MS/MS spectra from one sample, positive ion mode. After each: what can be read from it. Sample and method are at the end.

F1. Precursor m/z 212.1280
[55.0548, 27%] C4H7+, [83.0857, 71%] C6H11+, [97.1012, 7%] C7H13+, [98.0602, 8%] C5H8NO+, [124.1122, 7%] C8H14N+ (C3H4O3 lost),
[126.0914, 100%] C7H12NO+ (C4H6O2 lost), [138.1277, 11%] C9H16N+ (C2H2O3 lost), [152.1067, 10%] C9H14NO+ (C2H4O2 lost), [166.1230, 18%] C10H16NO+ (CH2O2 lost), [194.1176, 45%] C11H16NO2+ (H2O lost),
[212.1284, 49%] C11H18NO3+ precursor
What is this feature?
Ion formula C11H18NO3+; adduct and structure open. Estimated probability 1.00. RT = 3.4 min

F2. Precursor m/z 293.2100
[67.0546, 14%] C5H7+, [69.0703, 38%] C5H9+, [81.0703, 28%] C6H9+, [91.0545, 16%] C7H7+, [95.0856, 30%] C7H11+,
[105.0702, 33%] C8H9+, [107.0855, 15%] C8H11+, [119.0858, 12%] C9H11+, [131.0858, 13%] C10H11+, [133.1010, 14%] C10H13+,
[137.0960, 16%] C9H13O+, [149.0959, 12%] C10H13O+, [275.2003, 44%] C18H27O2+ (H2O lost), [293.2116, 100%] C18H29O3+ precursor
Identity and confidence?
Ion formula C18H29O3+; adduct and structure open. Estimated probability 0.99. RT = 3.4 min

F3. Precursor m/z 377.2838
[81.0701, 10%] C6H9+, [95.0858, 8%] C7H11+, [107.0860, 6%] C8H11+, [109.1012, 26%] C8H13+, [133.1017, 7%] C10H13+,
[157.1022, 15%] C12H13+, [169.1011, 7%] C13H13+, [171.1177, 8%] C13H15+, [197.1325, 6%] C15H17+, [209.1324, 20%] C16H17+,
[223.1487, 26%] C17H19+, [249.1636, 10%] C19H21+, [251.1801, 24%] C19H23+, [377.2843, 100%] C27H37O+ precursor
Best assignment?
Ion formula C27H37O+; adduct and structure open. Class: Steroids and steroid derivatives. Estimated probability 0.92. RT = 3.4 min.
Ranked candidates for C27H40O3 [M+H-2H2O]+: Calcipotriol, C=C1C(=CC=C2CCCC3(C)C2CCC3C(C)C=CC(O)C2CC2)CC(O)CC1O 0.37 | CC(C=CC(O)C1CC1)C1CCC2C3=CC=C4CC(O)CC(O)C4(C)C3CCC21C 0.16 | none of these 0.47

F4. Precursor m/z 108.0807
[53.0392, 3%] C4H5+ (C3H5N lost), [55.0546, 1%] C4H7+ (C3H3N lost), [65.0390, 2%] C5H5+ (C2H5N lost), [67.0546, 29%] C5H7+ (C2H3N lost), [79.0545, 14%] C6H7+ (CH3N lost),
[81.0701, 11%] C6H9+ (HCN lost), [85.0072, 2%], [86.0066, 6%], [91.0544, 10%] C7H7+ (NH3 lost), [91.9112, 2%],
[93.0574, 9%] C6H7N+•, [95.9639, 1%], [105.0698, 2%], [108.0808, 100%] C7H10N+ precursor
Identity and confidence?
Ion formula C7H10N+; adduct and structure open. Estimated probability 1.00. RT = 3.4 min

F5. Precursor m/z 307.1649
[97.0650, 32%] C6H9O+, [108.0446, 22%] C6H6NO+, [122.0602, 48%] C7H8NO+, [138.0915, 54%] C8H12NO+, [140.1073, 24%] C8H14NO+,
[150.0550, 78%] C8H8NO2+, [164.0705, 25%] C9H10NO2+, [181.1054, 17%], [216.1030, 18%] C13H14NO2+ (C3H9NO2 lost), [230.1176, 32%] C14H16NO2+ (C2H7NO2 lost),
[244.1331, 44%] C15H18NO2+ (CH5NO2 lost), [272.1286, 93%] C16H18NO3+ (H2O + NH3 lost), [289.1539, 100%] C16H21N2O3+ (H2O lost), [290.1355, 44%]
Annotation?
Ion formula C16H23N2O4+; adduct and structure open. Estimated probability 0.98. RT = 3.5 min

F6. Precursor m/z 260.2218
[69.0705, 8%] C5H9+, [81.0703, 5%] C6H9+, [83.0860, 7%] C6H11+, [95.0859, 14%] C7H11+, [109.1014, 8%] C8H13+,
[133.1014, 5%] C10H13+, [189.1639, 5%] C14H21+ (H9NO3 lost), [215.1447, 4%], [215.1801, 4%], [224.2013, 81%] C14H26NO+ (2 H2O lost),
[242.2117, 100%] C14H28NO2+ (H2O lost), [243.2155, 11%], [260.2224, 48%] C14H30NO3+ precursor
Identity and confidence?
Ion C14H30NO3+, likely [M+H]+ of C14H29NO3; structure open. Class: Fatty Acyls. Estimated probability 0.98. RT = 3.5 min

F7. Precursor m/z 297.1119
[133.0649, 100%] C9H9O+, [149.0599, 41%] C9H9O2+, [165.0550, 12%] C9H9O3+, [232.9290, 18%], [250.9382, 11%],
[251.1801, 7%], [279.1014, 13%] C18H15O3+ (H2O lost), [297.1125, 32%] C18H17O4+ precursor
Which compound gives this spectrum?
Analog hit: Enterolactone | O=C1OCC(Cc2cccc(O)c2)C1Cc1cccc(O)c1 | [M+H-H2O]+ | delta +15.9949 | +O. Ion formula C18H17O4+. Treat the relationship as a lead only. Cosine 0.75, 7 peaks. RT = 3.6 min

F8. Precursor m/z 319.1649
[124.0759, 7%] C7H10NO+, [148.0758, 100%] C9H10NO+, [149.0809, 5%], [166.0865, 97%] C9H12NO2+, [167.0897, 5%],
[176.0708, 5%] C10H10NO2+, [194.0814, 61%] C10H12NO3+, [256.0972, 4%] C15H14NO3+ (C2H9NO lost), [273.1599, 21%] C16H21N2O2+ (CH2O2 lost), [301.1542, 11%] C17H21N2O3+ (H2O lost)
What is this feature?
Ion C17H23N2O4+, likely [M+H]+ of C17H22N2O4; structure open. Estimated probability 0.87. RT = 3.6 min

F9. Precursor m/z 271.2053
[81.0701, 12%] C6H9+, [95.0857, 19%] C7H11+, [105.0699, 13%] C8H9+, [109.1014, 12%] C8H13+, [131.0857, 19%] C10H11+,
[145.1013, 27%] C11H13+, [147.1168, 14%] C11H15+, [159.1164, 7%] C12H15+, [183.1169, 13%] C14H15+ (C5H12O lost), [197.1322, 16%] C15H17+ (C4H10O lost),
[213.1649, 11%] C16H21+ (C3H6O lost), [225.1637, 16%] C17H21+ (C2H6O lost), [253.1951, 36%] C19H25+ (H2O lost), [271.2056, 100%] C19H27O+ precursor
Which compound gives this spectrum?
Ion formula C19H27O+; adduct and structure open. Estimated probability 1.00. RT = 3.6 min

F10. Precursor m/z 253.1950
[95.0857, 20%] C7H11+, [105.0704, 6%] C8H9+, [107.0494, 6%], [109.1013, 9%] C8H13+, [119.0855, 4%] C9H11+,
[131.0856, 5%] C10H11+, [145.1016, 5%] C11H13+, [157.1010, 5%] C12H13+ (C7H12 lost), [169.1009, 6%] C13H13+ (C6H12 lost), [171.1167, 16%] C13H15+ (C6H10 lost),
[183.1171, 9%] C14H15+ (C5H10 lost), [197.1335, 28%] C15H17+ (C4H8 lost), [211.1480, 6%] C16H19+ (C3H6 lost), [253.1957, 100%] C19H25+ precursor
Annotation?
Ion formula C19H25+; adduct and structure open. Estimated probability 1.00. RT = 3.6 min

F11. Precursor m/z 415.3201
[81.0702, 29%] C6H9+, [95.0856, 24%] C7H11+, [107.0855, 32%] C8H11+, [109.1014, 30%] C8H13+, [119.0855, 14%] C9H11+,
[135.1179, 10%] C10H15+, [145.1012, 24%] C11H13+, [147.1170, 13%] C11H15+, [159.1172, 33%] C12H15+, [253.1947, 23%] C19H25+,
[271.2062, 12%] C19H27O+, [379.2991, 26%] C27H39O+ (2 H2O lost), [397.3093, 50%] C27H41O2+ (H2O lost), [415.3232, 100%] C27H43O3+ precursor
Which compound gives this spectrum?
Ion formula C27H43O3+; adduct and structure open. Class: Steroids and steroid derivatives. Estimated probability 1.00. RT = 3.6 min

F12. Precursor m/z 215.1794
[55.0548, 5%] C4H7+, [83.0857, 26%] C6H11+, [91.0541, 4%] C7H7+, [95.0854, 4%] C7H11+, [105.0703, 9%] C8H9+,
[119.0856, 9%] C9H11+ (C7H12 lost), [131.0857, 5%] C10H11+ (C6H12 lost), [133.1013, 77%] C10H13+ (C6H10 lost), [135.1169, 4%] C10H15+ (C6H8 lost), [145.1014, 16%] C11H13+ (C5H10 lost),
[147.1169, 22%] C11H15+ (C5H8 lost), [159.1172, 32%] C12H15+ (C4H8 lost), [173.1329, 8%] C13H17+ (C3H6 lost), [215.1798, 100%] C16H23+ precursor
What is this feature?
Ion formula C16H23+; adduct and structure open. Estimated probability 1.00. RT = 3.6 min

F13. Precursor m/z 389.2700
[81.0701, 14%] C6H9+, [95.0858, 47%] C7H11+, [107.0860, 13%] C8H11+, [119.0854, 13%] C9H11+, [123.0801, 19%] C8H11O+,
[143.0855, 13%] C11H11+, [145.1016, 24%] C11H13+, [159.1171, 14%] C12H15+, [185.1324, 14%] C14H17+, [211.1484, 14%] C16H19+,
[335.2373, 33%] C24H31O+ (3 H2O lost), [353.2480, 100%] C24H33O2+ (2 H2O lost), [371.2590, 99%] C24H35O3+ (H2O lost), [389.2705, 30%] C24H37O4+ precursor
Best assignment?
Ion formula C24H37O4+; adduct and structure open. Class: Steroids and steroid derivatives. Estimated probability 1.00. RT = 3.6 min.
Ranked candidates: 9(11),(5beta)-Cholenic acid-3alpha-ol-12-one, CC(CCC(=O)O)C1CCC2C3CCC4CC(O)CCC4(C)C3=CC(=O)C12C as [M+H]+ 0.06 | 3beta,7alpha,12alpha-Trihydroxychol-5-en-24-oic Acid, CC(CCC(=O)O)C1CCC2C3C(O)C=C4CC(O)CCC4(C)C3CC(O)C12C as [M+H-H2O]+ 0.05 | none of these 0.89

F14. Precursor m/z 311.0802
[68.0499, 6%], [92.0495, 7%] C6H6N+, [108.0445, 41%] C6H6NO+, [154.0612, 4%] C6H8N3O2+, [155.0690, 6%],
[156.0115, 74%] C6H6NO2S+, [156.0770, 86%] C6H10N3O2+, [218.0234, 13%] C6H8N3O4S+ (C6H7N lost), [245.1034, 20%] C12H13N4O2+ (H2O2S lost), [311.0807, 100%] C12H15N4O4S+ precursor
What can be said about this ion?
Neutral formula C12H14N4O4S ([M+H]+); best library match Sulfadimethoxine, SMILES COc1cc(NS(=O)(=O)c2ccc(N)cc2)nc(OC)n1. Could also be Sulfadoxine (COc1ncnc(NS(=O)(=O)c2ccc(N)cc2)c1OC). Class: Benzene and substituted derivatives. RT = 3.7 min

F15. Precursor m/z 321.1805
[55.0547, 10%] C4H7+, [83.0857, 22%] C6H11+, [108.0808, 63%] C7H10N+, [126.0914, 44%] C7H12NO+, [136.0757, 19%] C8H10NO+,
[150.0914, 86%] C9H12NO+, [168.1020, 100%] C9H14NO2+, [178.0863, 55%] C10H12NO2+, [196.0968, 24%] C10H14NO3+, [233.1650, 7%] C14H21N2O+ (C3H4O3 lost),
[275.1753, 32%] C16H23N2O2+ (CH2O2 lost), [293.1857, 7%] C16H25N2O3+ (CO lost), [303.1700, 25%] C17H23N2O3+ (H2O lost), [321.1806, 8%] C17H25N2O4+ precursor
Identity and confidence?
Ion C17H25N2O4+, likely [M+H]+ of C17H24N2O4; structure open. Estimated probability 0.92. RT = 3.7 min

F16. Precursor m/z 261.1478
[81.0699, 8%] C6H9+, [105.0699, 7%] C8H9+, [123.0804, 10%] C8H11O+, [131.0855, 7%] C10H11+, [144.0450, 7%],
[145.1013, 6%] C11H13+, [147.0799, 6%] C10H11O+, [159.0808, 7%] C11H11O+, [159.1174, 8%] C12H15+, [163.0751, 9%] C10H11O2+ (C6H10O lost),
[197.1321, 26%] C15H17+ (CH2O2 + H2O lost), [200.1192, 7%], [215.1434, 100%] C15H19O+ (CH2O2 lost), [261.1487, 71%] C16H21O3+ precursor
Identity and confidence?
Ion formula C16H21O3+; adduct and structure open. Estimated probability 1.00. RT = 3.7 min

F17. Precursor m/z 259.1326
[69.0702, 13%] C5H9+, [81.0701, 4%] C6H9+, [97.0650, 4%] C6H9O+, [123.0444, 8%] C7H7O2+, [135.0806, 9%] C9H11O+,
[136.1122, 12%], [161.0600, 63%] C10H9O2+ (C6H10O lost), [163.0755, 72%] C10H11O2+ (C6H8O lost), [164.0794, 4%], [199.1118, 9%] C14H15O+ (C2H4O2 lost),
[213.1641, 4%], [229.1229, 4%] C15H17O2+ (CH2O lost), [241.1223, 12%] C16H17O2+ (H2O lost), [259.1328, 100%] C16H19O3+ precursor
Best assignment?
Ion formula C16H19O3+; adduct and structure open. Estimated probability 1.00. RT = 3.7 min

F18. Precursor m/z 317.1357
[253.1953, 8%], [271.1674, 4%], [271.2060, 4%], [299.1252, 100%] C16H20NaO4+ (H2O lost), [299.1992, 4%],
[300.1286, 9%], [317.1371, 47%] C16H22NaO5+ precursor
Which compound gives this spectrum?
Ion C16H22NaO5+, likely [M+Na]+ of C16H22O5; structure open. Estimated probability 0.94. RT = 3.7 min

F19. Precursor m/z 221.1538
[81.0702, 12%] C6H9+, [90.9767, 18%], [93.0701, 27%] C7H9+, [105.0700, 11%] C8H9+, [119.0858, 35%] C9H11+,
[123.0804, 11%] C8H11O+ (C6H10O lost), [133.1011, 27%] C10H13+ (C4H8O2 lost), [161.1326, 56%] C12H17+ (C2H4O2 lost), [175.0278, 25%], [175.1482, 31%] C13H19+ (CH2O2 lost),
[185.1328, 21%] C14H17+ (2 H2O lost), [193.1586, 100%] C13H21O+ (CO lost), [203.1436, 41%] C14H19O+ (H2O lost), [221.1539, 66%] C14H21O2+ precursor
Which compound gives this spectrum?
Ion formula C14H21O2+; adduct and structure open. Estimated probability 1.00. RT = 3.7 min

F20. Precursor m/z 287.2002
[81.0703, 11%] C6H9+, [95.0857, 25%] C7H11+, [109.1013, 20%] C8H13+, [119.0859, 10%] C9H11+, [133.1014, 19%] C10H13+,
[143.0856, 9%] C11H11+, [145.1015, 10%] C11H13+, [159.1173, 18%] C12H15+, [185.1331, 23%] C14H17+, [186.1040, 50%] C13H14O+•,
[241.1956, 43%] C18H25+ (CH2O2 lost), [247.0917, 28%], [269.1906, 25%] C19H25O+ (H2O lost), [287.2004, 100%] C19H27O2+ precursor
Identity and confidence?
Ion formula C19H27O2+; adduct and structure open. Estimated probability 1.00. RT = 3.7 min

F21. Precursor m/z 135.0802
[79.0546, 28%] C6H7+ (C3H4O lost), [91.0539, 21%] C7H7+ (C2H4O lost), [93.0699, 51%] C7H9+ (C2H2O lost), [107.0492, 10%] C7H7O+ (C2H4 lost), [107.0853, 47%] C8H11+ (CO lost),
[117.0706, 5%] C9H9+ (H2O lost), [135.0805, 100%] C9H11O+ precursor
Best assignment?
Ion formula C9H11O+; adduct and structure open. Estimated probability 1.00. RT = 3.8 min

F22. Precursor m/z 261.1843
[81.0700, 6%] C6H9+, [83.0856, 8%] C6H11+, [121.1012, 5%] C9H13+, [133.1011, 18%] C10H13+, [145.1011, 8%] C11H13+,
[147.1168, 9%] C11H15+, [159.1169, 45%] C12H15+, [173.1325, 5%] C13H17+ (C4H8O2 lost), [179.1066, 6%] C11H15O2+ (C6H10 lost), [187.1479, 8%] C14H19+ (C3H6O2 lost),
[215.1796, 100%] C16H23+ (CH2O2 lost), [216.1832, 7%], [243.1745, 12%] C17H23O+ (H2O lost), [261.1846, 47%] C17H25O2+ precursor
Annotation?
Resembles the [M+H]+ spectrum of (5xi,9xi,13alpha)-Pimara-7,15-dien-18-oic acid (C=CC1(C)CCC2C(=CCC3C(C)(C(=O)O)CCCC23C)C1, m/z 303.2319); the precursor differs by -C3H6. Formula C17H24O2, [M+H]+. Treat the relationship as a lead only. RT = 3.8 min

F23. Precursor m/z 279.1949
[81.0700, 15%] C6H9+, [83.0859, 9%] C6H11+, [95.0856, 8%] C7H11+, [107.0854, 9%] C8H11+, [121.1013, 7%] C9H13+,
[133.1014, 19%] C10H13+, [149.1323, 7%] C11H17+, [159.1168, 36%] C12H15+, [179.1059, 8%] C11H15O2+, [215.1796, 100%] C16H23+ (CH2O2 + H2O lost),
[216.1830, 11%], [233.1899, 12%] C16H25O+ (CH2O2 lost), [243.1746, 16%] C17H23O+ (2 H2O lost), [261.1848, 30%] C17H25O2+ (H2O lost)
Annotation?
Ion formula C17H27O3+; adduct and structure open. Estimated probability 0.99. RT = 3.8 min

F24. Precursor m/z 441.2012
[145.0286, 23%] C9H5O2+, [177.0547, 100%] C10H9O3+ feruloyl acylium, [265.1555, 16%] C14H21N2O3+
Identity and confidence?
C24H28N2O6, seen as [M+H]+; assigned to Diferuloyl putrescine, COc1cc(C=CC(=O)NCCCCNC(=O)C=Cc2ccc(O)c(OC)c2)ccc1O. Class: Cinnamic acids and derivatives. Estimated probability 0.93. RT = 3.8 min.
Ranked candidates for C24H28N2O6 [M+H]+: Diferuloyl putrescine, COc1cc(C=CC(=O)NCCCCNC(=O)C=Cc2ccc(O)c(OC)c2)ccc1O 0.93 | none of these 0.07

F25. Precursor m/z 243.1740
[95.0857, 7%] C7H11+, [119.0861, 9%] C9H11+, [131.0860, 9%] C10H11+, [133.1013, 45%] C10H13+, [145.1019, 9%] C11H13+ (C6H10O lost),
[157.1019, 6%] C12H13+ (C5H10O lost), [159.1167, 100%] C12H15+ (C5H8O lost), [169.1013, 17%] C13H13+ (C4H10O lost), [183.1171, 21%] C14H15+ (C3H8O lost), [185.1330, 6%] C14H17+ (C3H6O lost),
[197.1331, 22%] C15H17+ (C2H6O lost), [215.1794, 76%] C16H23+ (CO lost), [225.1642, 30%] C17H21+ (H2O lost), [243.1744, 64%] C17H23O+ precursor
What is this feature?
Ion formula C17H23O+; adduct and structure open. Estimated probability 1.00. RT = 3.8 min

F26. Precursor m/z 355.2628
[81.0701, 11%] C6H9+, [93.0701, 9%] C7H9+, [95.0856, 7%] C7H11+, [105.0698, 11%] C8H9+, [107.0856, 9%] C8H11+,
[121.1012, 8%] C9H13+, [145.1011, 10%] C11H13+, [147.1168, 8%] C11H15+, [159.1168, 14%] C12H15+, [161.1326, 10%] C12H17+,
[173.1327, 6%] C13H17+, [199.1476, 13%] C15H19+, [213.1637, 14%] C16H21+, [355.2633, 100%] C24H35O2+ precursor
Which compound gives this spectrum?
Ion formula C24H35O2+; adduct and structure open. Estimated probability 1.00. RT = 3.8 min

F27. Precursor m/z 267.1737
[81.0701, 8%] C6H9+, [95.0854, 9%] C7H11+, [167.0856, 7%] C13H11+, [169.1010, 13%] C13H13+ (C6H10O lost), [173.0964, 12%] C12H13O+ (C7H10 lost),
[183.1171, 8%] C14H15+ (C5H8O lost), [187.1120, 12%] C13H15O+ (C6H8 lost), [197.0957, 11%] C14H13O+ (C5H10 lost), [209.1328, 17%] C16H17+ (C3H6O lost), [211.1118, 100%] C15H15O+ (C4H8 lost),
[212.1148, 9%], [225.1279, 11%] C16H17O+ (C3H6 lost), [249.1642, 13%] C19H21+ (H2O lost), [267.1742, 59%] C19H23O+ precursor
Annotation?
Ion formula C19H23O+; adduct and structure open. Estimated probability 0.99. RT = 3.8 min

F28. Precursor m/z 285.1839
[75.0445, 5%] C3H7O2+, [95.0856, 7%] C7H11+, [107.0855, 5%] C8H11+, [169.1016, 12%] C13H13+, [173.0963, 6%] C12H13O+,
[197.1319, 27%] C15H17+ (C4H8O2 lost), [211.1105, 5%], [211.1490, 15%] C16H19+ (C3H6O2 lost), [227.1432, 5%] C16H19O+ (C3H6O lost), [239.1427, 5%] C17H19O+ (C2H6O lost),
[239.1793, 16%] C18H23+ (CH2O2 lost), [254.1658, 6%] C18H22O+•, [267.1741, 8%] C19H23O+ (H2O lost), [285.1860, 100%] C19H25O2+ precursor
Annotation?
Ion formula C19H25O2+; adduct and structure open. Estimated probability 0.99. RT = 3.8 min

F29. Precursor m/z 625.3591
[83.0856, 10%] C6H11+, [126.0911, 9%] C7H12NO+, [231.1133, 11%] C13H15N2O2+, [285.1595, 10%] C17H21N2O2+, [289.1541, 9%] C16H21N2O3+,
[301.1541, 35%] C17H21N2O3+, [329.1495, 14%] C18H21N2O4+, [343.1657, 35%] C19H23N2O4+, [344.1731, 100%] C19H24N2O4+•, [345.1778, 11%],
[468.2491, 85%] C26H34N3O5+, [469.2516, 13%], [593.3325, 39%] C33H45N4O6+ (CH4O lost), [594.3364, 9%]
What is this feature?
Ion C34H49N4O7+, likely [M+H]+ of C34H48N4O7; structure open. Class: Tetrapyrroles and derivatives. Estimated probability 0.98. RT = 3.8 min

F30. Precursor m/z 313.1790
[81.0700, 7%] C6H9+, [83.0857, 6%] C6H11+, [95.0857, 6%] C7H11+, [107.0859, 6%] C8H11+, [173.0963, 13%] C12H13O+,
[187.1119, 7%] C13H15O+, [209.1329, 6%] C16H17+, [211.1120, 40%] C15H15O+, [225.1277, 6%] C16H17O+ (C4H8O2 lost), [248.8994, 12%],
[249.1637, 12%] C19H21+ (CH2O2 + H2O lost), [267.1742, 100%] C19H23O+ (CH2O2 lost), [268.1781, 7%], [313.1790, 36%] C20H25O3+ precursor
What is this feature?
Ion formula C20H25O3+; adduct and structure open. Estimated probability 1.00. RT = 3.8 min

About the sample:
Source: Rattus norvegicus
Acquired on: Q Exactive
Preparation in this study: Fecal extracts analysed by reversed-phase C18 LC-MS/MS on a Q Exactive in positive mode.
Run details: treatment: control diet; material: feces; setting: chronic disruption of rhythms
Project: ONR Primary - Rat - fecal
